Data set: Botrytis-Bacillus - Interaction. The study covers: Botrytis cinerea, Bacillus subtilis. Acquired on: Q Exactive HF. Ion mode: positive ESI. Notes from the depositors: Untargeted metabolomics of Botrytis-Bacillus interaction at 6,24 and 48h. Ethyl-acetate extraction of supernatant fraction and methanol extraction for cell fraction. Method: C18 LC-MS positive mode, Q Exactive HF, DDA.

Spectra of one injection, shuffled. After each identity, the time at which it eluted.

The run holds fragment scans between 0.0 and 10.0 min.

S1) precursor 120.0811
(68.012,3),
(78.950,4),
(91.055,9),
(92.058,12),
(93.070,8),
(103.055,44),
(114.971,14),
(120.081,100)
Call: Composition C8H10N+; not identified further. Confidence 1.00. Eluted at 2.1 min.
Annotated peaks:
- 91.055 C7H7+ (loss of CH3N)
- 93.070 C7H9+ (loss of HCN)
- 103.055 C8H7+ (loss of NH3)
- 120.081 C8H10N+ precursor

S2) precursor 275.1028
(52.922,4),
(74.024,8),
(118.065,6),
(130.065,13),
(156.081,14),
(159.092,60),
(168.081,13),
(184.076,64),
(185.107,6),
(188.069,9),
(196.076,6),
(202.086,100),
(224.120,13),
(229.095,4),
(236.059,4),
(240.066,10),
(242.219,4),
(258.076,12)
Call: Level 4: C14H14N2O4 | [M+H]+. Eluted at 2.0 min.
Annotated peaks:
- 74.024 C2H4NO2+
- 118.065 C8H8N+
- 130.065 C9H8N+
- 156.081 C11H10N+
- 159.092 C10H11N2+
- 168.081 C12H10N+
- 184.076 C12H10NO+ (loss of C2H5NO3)
- 185.107 C12H13N2+ (loss of C2H2O4)
- 196.076 C13H10NO+ (loss of CH5NO3)
- 202.086 C12H12NO2+ (loss of C2H3NO2)
- 240.066 C14H10NO3+ (loss of H2O + NH3)
- 258.076 C14H12NO4+ (loss of NH3)

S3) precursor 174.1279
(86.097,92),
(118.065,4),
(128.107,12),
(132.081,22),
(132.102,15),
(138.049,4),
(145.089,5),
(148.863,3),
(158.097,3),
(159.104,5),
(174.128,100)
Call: Composition C12H16N+; not identified further. Confidence 1.00. Eluted at 1.6 min.
Structure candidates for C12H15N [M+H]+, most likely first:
- 2,2,4-Trimethyl-1,2-dihydroquinoline, CC1=CC(C)(C)Nc2ccccc21 0.35
- something else 0.65
Annotated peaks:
- 86.097 C5H12N+ (loss of C7H4)
- 118.065 C8H8N+ (loss of C4H8)
- 132.081 C9H10N+ (loss of C3H6)
- 174.128 C12H16N+ precursor

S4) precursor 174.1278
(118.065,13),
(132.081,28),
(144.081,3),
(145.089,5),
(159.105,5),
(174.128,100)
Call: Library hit: 2,2,4-Trimethyl-1,2-dihydroquinoline; C12H15N; [M+H]+; CC1=CC(C)(C)Nc2ccccc21. Regioisomers cannot be ruled out by MS2. Eluted at 2.5 min.
Annotated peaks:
- 118.065 C8H8N+ (loss of C4H8)
- 132.081 C9H10N+ (loss of C3H6)
- 144.081 C10H10N+ (loss of C2H6)
- 145.089 C10H11N+•
- 159.105 C11H13N+•
- 174.128 C12H16N+ precursor

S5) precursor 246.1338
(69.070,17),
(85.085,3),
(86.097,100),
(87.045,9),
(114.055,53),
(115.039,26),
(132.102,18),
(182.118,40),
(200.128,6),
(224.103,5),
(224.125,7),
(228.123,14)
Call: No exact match. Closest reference: 2-(3-carboxypropanoylamino)-3-methylpentanoic acid, CCC(C)C(NC(=O)CCC(=O)O)C(=O)O ([M+H]+ 232.1179), shifted by +14.0157 (+CH2). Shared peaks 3, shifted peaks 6. Ion C11H20NO5+, neutral C11H19NO5. Most simply one more CH2 (methylated form or homolog), position undetermined. Eluted at 2.0 min.
Annotated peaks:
- 69.070 C5H9+
- 86.097 C5H12N+
- 87.045 C4H7O2+
- 114.055 C5H8NO2+
- 115.039 C5H7O3+
- 132.102 C6H14NO2+
- 182.118 C10H16NO2+ (loss of CH2O2 + H2O)
- 200.128 C10H18NO3+ (loss of CH2O2)
- 228.123 C11H18NO4+ (loss of H2O)

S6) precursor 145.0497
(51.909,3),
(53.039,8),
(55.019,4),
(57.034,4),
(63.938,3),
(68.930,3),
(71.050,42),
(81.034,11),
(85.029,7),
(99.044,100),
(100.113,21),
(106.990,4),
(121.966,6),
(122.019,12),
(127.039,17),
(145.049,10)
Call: Composition C6H9O4+; not identified further. Possibly formed in the source. Confidence 1.00. Eluted at 2.3 min.
Annotated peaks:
- 53.039 C4H5+ (loss of C2H4O4)
- 57.034 C3H5O+ (loss of C3H4O3)
- 71.050 C4H7O+ (loss of C2H2O3)
- 81.034 C5H5O+ (loss of CH2O2 + H2O)
- 85.029 C4H5O2+ (loss of C2H4O2)
- 99.044 C5H7O2+ (loss of CH2O2)
- 127.039 C6H7O3+ (loss of H2O)
- 145.049 C6H9O4+ precursor

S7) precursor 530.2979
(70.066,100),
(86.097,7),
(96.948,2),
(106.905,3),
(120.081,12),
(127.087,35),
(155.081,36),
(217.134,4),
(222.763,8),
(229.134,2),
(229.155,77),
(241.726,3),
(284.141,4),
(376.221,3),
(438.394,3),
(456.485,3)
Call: C27H40N5O6+; most likely C27H39N5O6 as [M+H]+. No structure assigned. Class: Polypeptides. Confidence 0.97. Eluted at 2.6 min.
Structure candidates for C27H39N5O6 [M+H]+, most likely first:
- CCC(C)C(NC(=O)C1CCCN1C(=O)C(Cc1ccccc1)NC(=O)C1CCCN1C(=O)CN)C(=O)O 0.49
- CC(C)CC(NC(=O)C1CCCN1C(=O)C(Cc1ccccc1)NC(=O)C1CCCN1C(=O)CN)C(=O)O 0.21
- something else 0.30
Annotated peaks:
- 70.066 C4H8N+
- 86.097 C5H12N+
- 120.081 C8H10N+
- 127.087 C6H11N2O+
- 155.081 C7H11N2O2+
- 217.134 C13H17N2O+
- 229.155 C11H21N2O3+
- 284.141 C16H18N3O2+

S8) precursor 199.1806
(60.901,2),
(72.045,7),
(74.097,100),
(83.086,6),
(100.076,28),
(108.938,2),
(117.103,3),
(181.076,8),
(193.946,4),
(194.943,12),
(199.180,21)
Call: C11H23N2O+; most likely C11H22N2O as [M+H]+. No structure assigned. Confidence 0.94. Eluted at 1.3 min.
Structure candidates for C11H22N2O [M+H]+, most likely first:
- 3-cyclohexyl-1,1-diethylurea, CCN(CC)C(=O)NC1CCCCC1 0.27
- something else 0.73
Annotated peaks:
- 72.045 C3H6NO+
- 74.097 C4H12N+
- 83.086 C6H11+
- 100.076 C5H10NO+ (loss of C6H13N)
- 199.180 C11H23N2O+ precursor

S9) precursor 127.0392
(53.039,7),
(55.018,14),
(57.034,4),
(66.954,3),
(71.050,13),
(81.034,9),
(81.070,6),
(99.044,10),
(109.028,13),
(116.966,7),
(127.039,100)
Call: Composition C6H7O3+; not identified further. Class: Pyrans. Confidence 1.00. Eluted at 2.0 min.
Annotated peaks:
- 53.039 C4H5+ (loss of C2H2O3)
- 55.018 C3H3O+ (loss of C3H4O2)
- 57.034 C3H5O+ (loss of C3H2O2)
- 71.050 C4H7O+ (loss of C2O2)
- 81.034 C5H5O+ (loss of CH2O2)
- 99.044 C5H7O2+ (loss of CO)
- 109.028 C6H5O2+ (loss of H2O)
- 127.039 C6H7O3+ precursor

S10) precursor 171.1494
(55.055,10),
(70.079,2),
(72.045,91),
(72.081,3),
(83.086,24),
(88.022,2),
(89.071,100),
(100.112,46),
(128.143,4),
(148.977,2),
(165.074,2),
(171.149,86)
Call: C9H19N2O+; most likely C9H18N2O as [M+H]+. No structure assigned. Confidence 0.92. Eluted at 2.0 min.
Annotated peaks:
- 55.055 C4H7+
- 72.045 C3H6NO+ (loss of C6H13N)
- 83.086 C6H11+ (loss of C3H8N2O)
- 89.071 C3H9N2O+ (loss of C6H10)
- 100.112 C6H14N+ (loss of C3H5NO)
- 171.149 C9H19N2O+ precursor

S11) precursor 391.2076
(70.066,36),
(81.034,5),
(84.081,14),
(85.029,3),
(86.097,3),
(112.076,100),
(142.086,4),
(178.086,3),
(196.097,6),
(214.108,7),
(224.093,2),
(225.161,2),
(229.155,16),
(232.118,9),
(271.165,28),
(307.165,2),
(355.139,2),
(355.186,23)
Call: C17H31N2O8+; most likely C17H30N2O8 as [M+H]+. No structure assigned. Confidence 0.94. Eluted at 1.9 min.
Annotated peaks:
- 70.066 C4H8N+
- 81.034 C5H5O+
- 84.081 C5H10N+
- 112.076 C6H10NO+
- 196.097 C10H14NO3+
- 214.108 C10H16NO4+
- 229.155 C11H21N2O3+
- 232.118 C10H18NO5+
- 271.165 C13H23N2O4+
- 355.186 C17H27N2O6+ (loss of 2 H2O)

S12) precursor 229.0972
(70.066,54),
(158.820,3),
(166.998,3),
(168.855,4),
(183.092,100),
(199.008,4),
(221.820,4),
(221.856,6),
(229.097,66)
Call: Composition C13H13N2O2+; not identified further. Confidence 0.98. Eluted at 1.5 min.
Annotated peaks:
- 70.066 C4H8N+
- 183.092 C12H11N2+ (loss of CH2O2)
- 229.097 C13H13N2O2+ precursor
